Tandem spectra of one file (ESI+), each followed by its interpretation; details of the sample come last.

Scan(Id=1, Pepmass=186.0873, Z="1+", mz_array=np.array([70.0654, 72.0447, 72.0811, 82.0652, 84.0445, 84.0809, 86.0965, 87.0554, 96.0445, 97.0285, 98.0601, 100.0757, 105.0033, 112.0870, 112.9998, 114.0662, 115.0504, 116.0707, 122.0602, 126.0550, 128.0706, 129.1022, 130.0863, 138.0551, 140.0709, 140.0817, 140.1068, 141.1019, 144.0656, 147.1126, 150.0550, 158.0925, 168.0653, 168.0773, 169.0974, 186.0877]), intensity_array=np.array([235, 32, 60, 44, 162, 191, 91, 63, 37, 21, 44, 30, 24, 24, 78, 84, 70, 24, 49, 85, 345, 31, 58, 141, 33, 205, 85, 25, 82, 29, 23, 77, 48, 53, 20, 999]), annotation=["C4H8N+", "C3H6NO+", "C4H10N+", "C5H8N+", "C4H6NO+", "C5H10N+", "C5H12N+ (C2N2O3 lost)", "C3H7N2O+ (C4H5NO2 lost)", "C5H6NO+ (C2H6N2O2 lost)", "C5H5O2+ (C2H7N3O lost)", "C5H8NO+ (C2H4N2O2 lost)", "C5H10NO+ (C2H2N2O2 lost)", "", "C5H10N3+ (C2H2O3 lost)", "", "C4H8N3O+ (C3H4O2 lost)", "C4H7N2O2+ (C3H5NO lost)", "", "", "C6H8NO2+ (CH4N2O lost)", "C6H10NO2+ (CH2N2O lost)", "", "C6H12NO2+ (CN2O lost)", "", "", "C6H10N3O+ (CH2O2 lost)", "", "", "C6H10NO3+ (CH2N2 lost)", "", "", "C6H12N3O2+ (CO lost)", "", "C7H10N3O2+ (H2O lost)", "", "C7H12N3O3+ (precursor)"])
Annotation: Ion formula C7H12N3O3+; adduct and structure open. RT 0.3 min.

Scan(Id=2, Pepmass=160.0968, Z="1+", mz_array=np.array([55.0547, 57.0340, 60.0812, 69.0338, 69.0703, 70.0654, 72.0811, 72.9373, 83.0493, 84.0809, 86.0602, 86.0965, 87.0442, 90.9477, 96.0808, 98.0601, 99.0554, 99.0634, 100.0757, 101.0598, 104.0705, 112.0757, 113.0710, 113.9637, 114.0550, 114.0916, 114.1278, 124.0757, 129.1023, 130.0869, 131.9743, 142.0864, 142.1224, 143.0901, 160.0970]), intensity_array=np.array([31, 23, 89, 25, 15, 89, 28, 21, 19, 52, 128, 61, 17, 16, 40, 737, 19, 19, 25, 166, 16, 36, 20, 134, 102, 19, 291, 111, 12, 16, 66, 999, 27, 38, 281]), annotation=["", "", "C3H10N+", "", "", "C4H8N+ (C3H6O3 lost)", "", "", "", "C5H10N+ (C2H4O3 lost)", "C4H8NO+ (C3H6O2 lost)", "C5H12N+ (C2H2O3 lost)", "", "", "C6H10N+ (CH2O2 + H2O lost)", "C5H8NO+ (C2H6O2 lost)", "", "", "", "C5H9O2+ (C2H5NO lost)", "", "", "", "", "C5H8NO2+ (C2H6O lost)", "", "", "C7H10NO+ (2 H2O lost)", "", "", "", "C7H12NO2+ (H2O lost)", "", "", "C7H14NO3+ (precursor)"])
Annotation: Ion C7H14NO3+, likely [M+H]+ of C7H13NO3; structure open. RT 0.4 min.
Candidates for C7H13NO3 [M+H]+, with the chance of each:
- 1-(2,3-dihydroxypropyl)pyrrolidin-2-one, O=C1CCCN1CC(O)CO (in silico): 12%
- other: 88%

Scan(Id=3, Pepmass=328.1868, Z="1+", mz_array=np.array([60.0450, 70.0654, 72.0811, 84.0447, 84.0809, 86.0601, 86.0966, 87.0443, 110.0713, 114.0550, 114.0663, 116.0706, 118.0868, 120.0808, 129.1023, 130.0866, 132.1022, 136.0760, 142.0500, 152.0704, 155.0813, 156.0770, 166.0865, 167.1291, 178.0862, 182.0811, 185.0922, 185.1290, 213.0875, 213.1238, 231.1341, 232.1380, 264.1211, 292.1192, 310.1301, 328.1877]), intensity_array=np.array([44, 976, 203, 71, 315, 401, 204, 47, 176, 88, 61, 169, 42, 89, 54, 92, 53, 66, 79, 45, 25, 145, 70, 27, 44, 44, 117, 51, 46, 60, 999, 55, 38, 26, 70, 502]), annotation=["C2H6NO+", "C4H8N+", "C4H10N+", "C4H6NO+", "C5H10N+", "C4H8NO+", "C5H12N+", "C4H7O2+", "C5H8N3+", "C5H8NO2+", "C4H8N3O+", "C5H10NO2+", "C5H12NO2+", "C8H10N+", "C6H13N2O+", "C6H12NO2+", "C6H14NO2+", "C8H10NO+", "C6H8NO3+", "C8H10NO2+", "", "C6H10N3O2+", "C9H12NO2+", "", "C10H12NO2+", "C9H12NO3+", "C8H13N2O3+", "C9H17N2O2+", "C9H13N2O4+", "C10H17N2O3+", "C10H19N2O4+ (C5H7NO lost)", "", "", "", "", "C15H26N3O5+ (precursor)"])
Annotation: Ion C15H26N3O5+, likely [M+H]+ of C15H25N3O5; structure open. Class: Carboxylic acids and derivatives. RT 0.4 min.
Candidates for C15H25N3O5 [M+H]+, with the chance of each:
- CC(C)C(NC(=O)C1CC(O)CN1C(=O)C1CCCN1)C(=O)O (in silico): 20%
- other: 80%

Scan(Id=4, Pepmass=212.0915, Z="1+", mz_array=np.array([70.0655, 72.0811, 84.0445, 84.0809, 85.0285, 86.0966, 87.0442, 89.0420, 91.0542, 110.0714, 114.0663, 119.0492, 120.0807, 124.0759, 125.0712, 126.0549, 129.1021, 130.0863, 133.0317, 136.0758, 140.1072, 147.1127, 152.0710, 166.0855, 166.0979, 167.0823, 176.0708, 183.1493, 184.0966, 189.0074, 193.0970, 194.0444, 194.0802, 195.0770, 207.0173, 212.0913]), intensity_array=np.array([488, 108, 191, 988, 178, 354, 612, 165, 95, 120, 94, 111, 586, 144, 197, 699, 400, 356, 126, 496, 160, 231, 363, 203, 512, 86, 93, 146, 101, 539, 313, 104, 477, 205, 153, 999]), annotation=["C4H8N+", "C4H10N+", "C4H6NO+", "C5H10N+", "C4H5O2+", "", "C4H7O2+", "", "C7H7+", "", "", "C8H7O+ (C2H7NO3 lost)", "C8H10N+ (C2H4O4 lost)", "C7H10NO+ (C3H4O3 lost)", "", "C6H8NO2+ (C4H6O2 lost)", "", "C6H12NO2+ (C4H2O2 lost)", "", "C8H10NO+ (C2H4O3 lost)", "C8H14NO+ (C2O3 lost)", "", "C8H10NO2+ (C2H4O2 lost)", "C9H12NO2+ (CH2O2 lost)", "", "", "C10H10NO2+ (2 H2O lost)", "", "C9H14NO3+ (CO lost)", "", "", "", "", "", "", "C10H14NO4+ (precursor)"])
Annotation: Ion formula C10H14NO4+; adduct and structure open. RT 0.4 min.

Scan(Id=5, Pepmass=260.1967, Z="1+", mz_array=np.array([56.0500, 69.0702, 70.0654, 72.0811, 84.0445, 84.0809, 86.0965, 87.1000, 96.0443, 101.1074, 102.0549, 104.0530, 110.0712, 115.0866, 116.0707, 118.0861, 120.0808, 129.1022, 130.0499, 130.0863, 143.0817, 143.1179, 144.0654, 144.1019, 147.0768, 147.1128, 148.0607, 157.1337, 158.1179, 161.0920, 171.1130, 185.1284, 186.0760, 189.1239, 214.1440, 260.1971]), intensity_array=np.array([29, 34, 74, 130, 63, 375, 999, 28, 22, 26, 25, 20, 24, 101, 51, 49, 64, 284, 55, 235, 54, 59, 22, 21, 50, 286, 60, 204, 20, 37, 23, 38, 21, 41, 74, 114]), annotation=["C3H6N+", "C5H9+", "C4H8N+", "C4H10N+", "C4H6NO+", "C5H10N+", "C5H12N+", "", "", "C5H13N2+", "C4H8NO2+", "", "", "", "C5H10NO2+", "", "", "C6H13N2O+", "C5H8NO3+", "C6H12NO2+", "", "C7H15N2O+", "", "C7H14NO2+", "C5H11N2O3+", "C6H15N2O2+", "", "", "", "", "C8H15N2O2+ (C4H11NO lost)", "", "", "", "", "C12H26N3O3+ (precursor)"])
Annotation: Level 3: C12H25N3O3 | [M+H]+ | Lysyl-Isoleucine or isomer | CCC(C)C(NC(=O)C(N)CCCCN)C(=O)O Could also be isoleucyl-lysine (CCC(C)C(N)C(=O)NC(CCCCN)C(=O)O). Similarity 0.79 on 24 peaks. RT 0.5 min.

Scan(Id=6, Pepmass=272.1592, Z="1+", mz_array=np.array([70.0654, 72.0810, 84.0445, 84.0809, 86.0965, 88.0394, 98.0600, 98.0966, 102.0549, 110.0714, 112.0869, 114.0663, 116.0706, 127.0390, 127.0865, 128.0708, 129.1023, 130.0864, 142.0502, 143.1176, 147.1127, 155.0815, 159.0276, 159.0763, 162.0914, 166.0861, 173.0921, 175.1191, 184.1090, 190.0856, 208.0977, 209.1281, 215.1389, 254.1039, 255.1344, 272.1580]), intensity_array=np.array([999, 417, 152, 606, 636, 70, 65, 64, 60, 88, 70, 135, 340, 172, 376, 111, 239, 174, 74, 63, 129, 241, 97, 106, 97, 86, 137, 240, 110, 65, 66, 75, 85, 74, 78, 209]), annotation=["C4H8N+", "C4H10N+", "C4H6NO+", "C5H10N+", "C5H12N+", "C3H6NO2+", "C5H8NO+", "C6H12N+", "C4H8NO2+", "C5H8N3+", "C5H10N3+", "C4H8N3O+", "C5H10NO2+", "C6H7O3+", "C6H11N2O+", "C6H10NO2+", "C6H13N2O+", "C6H12NO2+", "C6H8NO3+", "C7H15N2O+", "C6H15N2O2+", "C7H11N2O2+", "", "C6H11N2O3+", "C10H12NO+", "C9H12NO2+", "C7H13N2O3+ (C5H9NO lost)", "", "C8H14N3O2+ (C4H8O2 lost)", "C11H12NO2+ (CH10N2O2 lost)", "C11H14NO3+ (CH8N2O lost)", "C11H17N2O2+ (CH5NO2 lost)", "C10H19N2O3+ (C2H3NO lost)", "", "C12H19N2O4+ (NH3 lost)", "C12H22N3O4+ (precursor)"])
Annotation: Ion C12H22N3O4+, likely [M+H]+ of C12H21N3O4; structure open. RT 0.5 min.

Scan(Id=7, Pepmass=249.1266, Z="1+", mz_array=np.array([55.0547, 56.0500, 56.9652, 69.0703, 70.0655, 72.0811, 73.0846, 74.0604, 84.0445, 84.0809, 86.0602, 86.0966, 87.0439, 88.0394, 102.0556, 104.0528, 110.0715, 120.0810, 129.1023, 130.0865, 133.0319, 141.1024, 150.0585, 156.0773, 175.1200, 178.0541, 184.0427, 202.1084, 203.1195, 221.0919, 222.0436, 231.0751, 232.0610, 240.0546, 249.1245]), intensity_array=np.array([55, 37, 21, 15, 68, 999, 11, 25, 27, 121, 10, 87, 11, 15, 27, 75, 32, 28, 26, 11, 51, 11, 209, 35, 13, 35, 24, 10, 15, 10, 99, 12, 12, 34, 168]), annotation=["C4H7+", "C3H6N+", "", "C5H9+", "C4H8N+", "C4H10N+", "", "", "C4H6NO+", "C5H10N+", "", "C5H12N+", "", "", "C4H8NO2+", "C4H10NS+", "", "", "", "", "C5H9O2S+", "", "C5H12NO2S+ (C5H9NO lost)", "", "", "", "", "", "", "", "", "", "", "", "C10H21N2O3S+ (precursor)"])
Annotation: C10H20N2O3S, [M+H]+: CSCCC(NC(=O)C(N)C(C)C)C(=O)O or an isomer (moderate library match). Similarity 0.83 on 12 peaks. RT 0.5 min.

Scan(Id=8, Pepmass=281.1494, Z="1+", mz_array=np.array([55.0548, 60.0449, 60.0813, 70.0654, 72.0811, 73.0845, 84.0445, 84.0809, 86.0965, 87.0442, 91.0542, 110.0711, 114.0663, 116.0707, 119.0492, 120.0808, 121.0648, 122.0712, 123.0792, 129.1024, 130.0862, 132.0807, 134.0597, 136.0757, 137.0795, 147.1129, 155.0110, 165.0549, 173.1286, 176.0706, 182.0813, 195.1125, 234.1131, 235.1440, 262.1073, 281.1497]), intensity_array=np.array([52, 15, 26, 50, 999, 28, 24, 105, 116, 38, 25, 28, 30, 38, 19, 127, 15, 36, 106, 33, 41, 18, 35, 262, 27, 21, 15, 64, 15, 16, 142, 46, 34, 95, 28, 559]), annotation=["C4H7+", "", "", "C4H8N+", "C4H10N+", "", "", "C5H10N+", "C5H12N+", "", "", "", "", "", "", "C8H10N+", "", "", "", "", "C6H12NO2+", "", "", "C8H10NO+", "", "", "", "C9H9O3+", "", "", "C9H12NO3+ (C5H9NO lost)", "C10H15N2O2+ (C4H6O2 lost)", "", "C13H19N2O2+ (CH2O2 lost)", "", "C14H21N2O4+ (precursor)"])
Annotation: Ion C14H21N2O4+, likely [M+H]+ of C14H20N2O4; structure open. RT 0.5 min.
Candidates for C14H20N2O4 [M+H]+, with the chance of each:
- Val-Tyr, CC(C)C(N)C(=O)NC(Cc1ccc(O)cc1)C(=O)O: 17%
- Tyrosyl-Valine, CC(C)C(NC(=O)C(N)Cc1ccc(O)cc1)C(=O)O: 4%
- other: 79%

Scan(Id=9, Pepmass=206.0448, Z="1+", mz_array=np.array([70.0655, 72.0810, 80.0496, 81.0338, 84.0809, 86.0964, 99.0077, 100.0757, 107.0491, 108.0444, 109.0479, 120.0808, 129.1018, 130.0864, 130.0990, 132.0443, 134.0601, 136.0393, 136.0758, 137.0459, 142.0865, 146.0448, 146.9615, 160.0392, 162.0548, 166.0854, 178.0500, 178.0984, 206.0458]), intensity_array=np.array([14, 16, 156, 15, 96, 36, 26, 106, 40, 999, 27, 121, 10, 11, 17, 16, 12, 12, 10, 11, 11, 15, 10, 111, 15, 15, 196, 15, 68]), annotation=["", "", "", "", "", "", "", "", "C7H7O+ (C3HNO3 lost)", "C6H6NO+ (C4H2O3 lost)", "", "", "", "", "", "", "", "", "", "", "", "", "", "C9H6NO2+ (CH2O2 lost)", "", "", "C9H8NO3+ (CO lost)", "", "C10H8NO4+ (precursor)"])
Annotation: Ion formula C10H8NO4+; adduct and structure open. RT 0.5 min.

Scan(Id=10, Pepmass=374.2048, Z="1+", mz_array=np.array([69.0702, 70.0653, 72.0811, 83.0606, 84.0445, 84.0810, 86.0965, 87.0555, 101.0710, 102.0549, 110.0717, 114.0664, 115.0696, 116.0705, 120.0805, 128.0708, 129.0663, 129.1025, 130.0500, 130.0864, 132.1021, 143.1181, 147.0767, 147.1130, 181.0604, 183.1128, 198.0875, 201.1239, 209.0556, 215.1418, 225.0983, 226.0827, 229.1181, 243.1100, 294.1442, 356.1932]), intensity_array=np.array([44, 298, 262, 59, 359, 219, 999, 102, 106, 67, 63, 414, 41, 58, 38, 46, 38, 147, 47, 123, 207, 129, 55, 124, 54, 111, 43, 54, 46, 40, 130, 193, 44, 46, 141, 170]), annotation=["C5H9+", "C4H8N+", "C4H10N+", "C4H7N2+", "C4H6NO+", "C5H10N+", "C5H12N+", "C3H7N2O+", "C4H9N2O+", "C4H8NO2+", "C5H8N3+", "C4H8N3O+", "", "", "", "C6H10NO2+", "", "C6H13N2O+", "C5H8NO3+", "C6H12NO2+", "C6H14NO2+", "C7H15N2O+", "C5H11N2O3+", "C6H15N2O2+", "C8H9N2O3+", "C9H15N2O2+", "C8H12N3O3+", "C9H17N2O3+", "", "", "C9H13N4O3+", "C9H12N3O4+", "C10H17N2O4+", "", "C14H20N3O4+ (CH8N2O2 lost)", "C15H26N5O5+ (H2O lost)"])
Annotation: Ion C15H28N5O6+, likely [M+H]+ of C15H27N5O6; structure open. RT 0.6 min.

Scan(Id=11, Pepmass=350.1729, Z="1+", mz_array=np.array([60.0450, 70.0654, 72.0812, 84.0445, 84.0809, 85.0291, 86.0965, 90.9770, 104.0531, 110.0715, 114.0659, 116.0707, 120.0805, 127.8830, 136.0757, 141.1020, 143.1171, 169.0967, 207.1118, 217.1372, 221.1289, 231.1329, 279.1335, 350.1703]), intensity_array=np.array([56, 999, 155, 82, 456, 77, 454, 72, 123, 158, 62, 460, 81, 65, 517, 84, 102, 88, 112, 119, 106, 88, 132, 140]), annotation=["C2H6NO+", "C4H8N+", "C4H10N+", "C4H6NO+", "C5H10N+", "C4H5O2+", "C5H12N+", "", "", "C5H8N3+", "C4H8N3O+", "C5H10NO2+", "C8H10N+", "", "C8H10NO+", "C7H13N2O+", "C7H15N2O+", "C8H13N2O2+", "", "", "C12H17N2O2+", "", "C14H19N2O4+ (C3H5NO lost)", "C17H24N3O5+ (precursor)"])
Annotation: Ion C17H24N3O5+, likely [M+H]+ of C17H23N3O5; structure open. RT 0.7 min.
Candidates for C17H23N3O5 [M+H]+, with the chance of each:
- Ala-Tyr-Pro, CC(N)C(=O)NC(Cc1ccc(O)cc1)C(=O)N1CCCC1C(=O)O: 11%
- Tyr-Ala-Pro, CC(NC(=O)C(N)Cc1ccc(O)cc1)C(=O)N1CCCC1C(=O)O: 9%
- other: 80%

Scan(Id=12, Pepmass=226.0713, Z="1+", mz_array=np.array([57.9128, 70.0655, 84.0442, 84.0810, 86.0967, 87.0440, 91.0545, 110.0593, 111.0249, 113.9638, 114.0665, 120.0803, 136.0755, 137.0706, 139.0029, 140.0706, 152.0709, 154.0869, 155.0119, 165.0546, 166.0502, 174.9203, 180.0654, 180.1132, 182.0819, 184.9708, 203.9385, 208.0611, 209.1278, 226.0714]), intensity_array=np.array([52, 491, 61, 358, 110, 83, 79, 71, 64, 69, 72, 123, 306, 82, 79, 240, 309, 67, 70, 63, 67, 58, 999, 106, 456, 211, 96, 100, 86, 716]), annotation=["", "C4H8N+", "C4H6NO+", "", "", "C4H7O2+", "C7H7+", "C6H8NO+", "", "", "", "C8H10N+", "C8H10NO+ (C2H2O4 lost)", "", "", "C7H10NO2+ (C3H2O3 lost)", "C8H10NO2+ (C2H2O3 lost)", "C8H12NO2+ (C2O3 lost)", "", "C9H9O3+ (CH3NO2 lost)", "C8H8NO3+ (C2H4O2 lost)", "", "C9H10NO3+ (CH2O2 lost)", "", "C9H12NO3+ (CO2 lost)", "", "", "C10H10NO4+ (H2O lost)", "", "C10H12NO5+ (precursor)"])
Annotation: Ion C10H12NO5+, likely [M+H]+ of C10H11NO5; structure open. RT 0.7 min.

Scan(Id=13, Pepmass=572.3043, Z="1+", mz_array=np.array([70.0654, 73.0783, 84.0445, 86.0964, 101.0709, 130.0502, 147.0762, 157.0973, 185.0912, 191.8405, 197.1297, 226.1184, 313.1502, 426.2369]), intensity_array=np.array([441, 44, 460, 77, 999, 113, 224, 245, 54, 56, 59, 77, 106, 92]), annotation=["C4H8N+", "", "C4H6NO+", "C5H12N+", "C4H9N2O+", "C5H8NO3+", "C5H11N2O3+", "C7H13N2O2+", "", "", "", "C10H16N3O3+", "", ""])
Annotation: Ion C24H42N7O9+, likely [M+H]+ of C24H41N7O9; structure open. RT 0.8 min.

Scan(Id=14, Pepmass=446.2241, Z="1+", mz_array=np.array([55.9683, 57.9266, 70.0655, 72.0811, 74.0603, 84.0809, 86.0966, 87.0555, 88.0394, 120.1533, 137.9531, 140.0691, 143.0451, 152.8652, 170.8933, 185.0556, 195.0406, 202.0836, 212.0669, 213.0510, 217.1549, 230.0774, 266.1132, 284.1258, 329.1458]), intensity_array=np.array([22, 27, 61, 489, 28, 49, 139, 42, 201, 26, 31, 39, 98, 30, 29, 207, 121, 65, 126, 190, 150, 999, 68, 120, 55]), annotation=["", "", "C4H8N+", "C4H10N+", "", "C5H10N+", "C5H12N+", "C3H7N2O+", "C3H6NO2+", "", "", "", "C5H7N2O3+", "", "", "C7H9N2O4+", "C8H7N2O4+", "", "C8H10N3O4+", "C8H9N2O5+", "C10H21N2O3+", "C8H12N3O5+", "C12H16N3O4+", "", "C13H21N4O6+"])
Annotation: Ion C18H32N5O8+, likely [M+H]+ of C18H31N5O8; structure open. RT 0.9 min.
Candidates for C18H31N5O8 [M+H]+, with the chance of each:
- CC(C)C(NC(=O)C(NC(=O)C(CC(N)=O)NC(=O)C(N)CC(=O)O)C(C)C)C(=O)O (in silico): 18%
- other: 82%

Scan(Id=15, Pepmass=267.1340, Z="1+", mz_array=np.array([56.0500, 69.0706, 70.0654, 72.0811, 74.0603, 84.0445, 84.0808, 86.0966, 110.0717, 111.9846, 113.9637, 114.0669, 120.0809, 122.0713, 131.9741, 136.0620, 140.9997, 144.0481, 149.9740, 166.0864, 179.0713, 209.1298, 221.1291, 226.1528, 250.1439, 267.1340]), intensity_array=np.array([92, 43, 63, 152, 999, 63, 181, 198, 40, 55, 344, 40, 571, 75, 86, 49, 38, 36, 33, 500, 38, 79, 61, 39, 72, 186]), annotation=["C3H6N+", "C5H9+", "C4H8N+", "C4H10N+", "C3H8NO+", "C4H6NO+", "C5H10N+", "C5H12N+", "", "", "", "", "C8H10N+", "", "", "", "", "", "", "C9H12NO2+", "C10H11O3+ (C3H8N2O lost)", "", "C12H17N2O2+ (CH2O2 lost)", "", "", "C13H19N2O4+ (precursor)"])
Annotation: [M+H]+ of C13H18N2O4. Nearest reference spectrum H-Thr-Phe-OH, CC(O)C(N)C(=O)NC(Cc1ccccc1)C(=O)O; the fit is partial, so an isomer is as likely. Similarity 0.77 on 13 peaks. RT 1.0 min.

Scan(Id=16, Pepmass=447.2451, Z="1+", mz_array=np.array([56.0656, 69.0701, 70.0655, 72.0810, 84.0443, 84.0808, 86.0965, 87.0999, 102.0549, 106.0498, 121.0652, 129.1027, 168.1418, 183.1134, 201.1234, 202.1264, 215.1391, 219.1340, 229.0961, 229.1180, 230.0788, 253.0527, 411.4478, 422.8997]), intensity_array=np.array([21, 27, 34, 820, 37, 34, 999, 39, 169, 109, 26, 33, 28, 40, 660, 27, 50, 364, 45, 554, 30, 26, 29, 31]), annotation=["", "", "", "C4H10N+", "", "", "C5H12N+", "", "C4H8NO2+", "C3H8NO3+", "", "", "", "C9H15N2O2+", "C9H17N2O3+", "", "C10H19N2O3+", "C9H19N2O4+", "", "C10H17N2O4+", "", "", "", ""])
Annotation: Ion C19H35N4O8+, likely [M+H]+ of C19H34N4O8; structure open. RT 1.1 min.
Candidates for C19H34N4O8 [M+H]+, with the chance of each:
- CCC(C)C(NC(=O)C(CCC(=O)O)NC(=O)C(N)C(C)C)C(=O)NC(CO)C(=O)O (in silico): 16%
- other: 84%

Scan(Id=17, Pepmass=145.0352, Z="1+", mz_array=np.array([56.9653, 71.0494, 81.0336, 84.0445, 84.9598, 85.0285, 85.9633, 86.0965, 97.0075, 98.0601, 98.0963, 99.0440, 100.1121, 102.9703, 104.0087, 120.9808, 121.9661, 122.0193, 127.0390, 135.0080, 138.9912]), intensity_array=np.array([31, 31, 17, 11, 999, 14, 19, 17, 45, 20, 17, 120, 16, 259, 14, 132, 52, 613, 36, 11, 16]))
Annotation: No confident match or formula. RT 1.2 min.

Scan(Id=18, Pepmass=348.1917, Z="1+", mz_array=np.array([70.0655, 72.0811, 84.0714, 84.0808, 86.0964, 114.0666, 120.0803, 124.1270, 130.0860, 156.0802, 163.0042, 285.1595, 303.1698, 348.1921]), intensity_array=np.array([202, 78, 42, 274, 317, 414, 51, 44, 65, 49, 45, 72, 374, 999]), annotation=["C4H8N+", "C4H10N+", "", "C5H10N+", "C5H12N+", "C4H8N3O+", "C8H10N+", "", "C6H12NO2+", "C11H10N+", "", "C17H21N2O2+ (CH5NO2 lost)", "C17H23N2O3+ (CH3NO lost)", "C18H26N3O4+ (precursor)"])
Annotation: Ion formula C18H26N3O4+; adduct and structure open. Another ion of the same compound would help confirm this. RT 1.3 min.
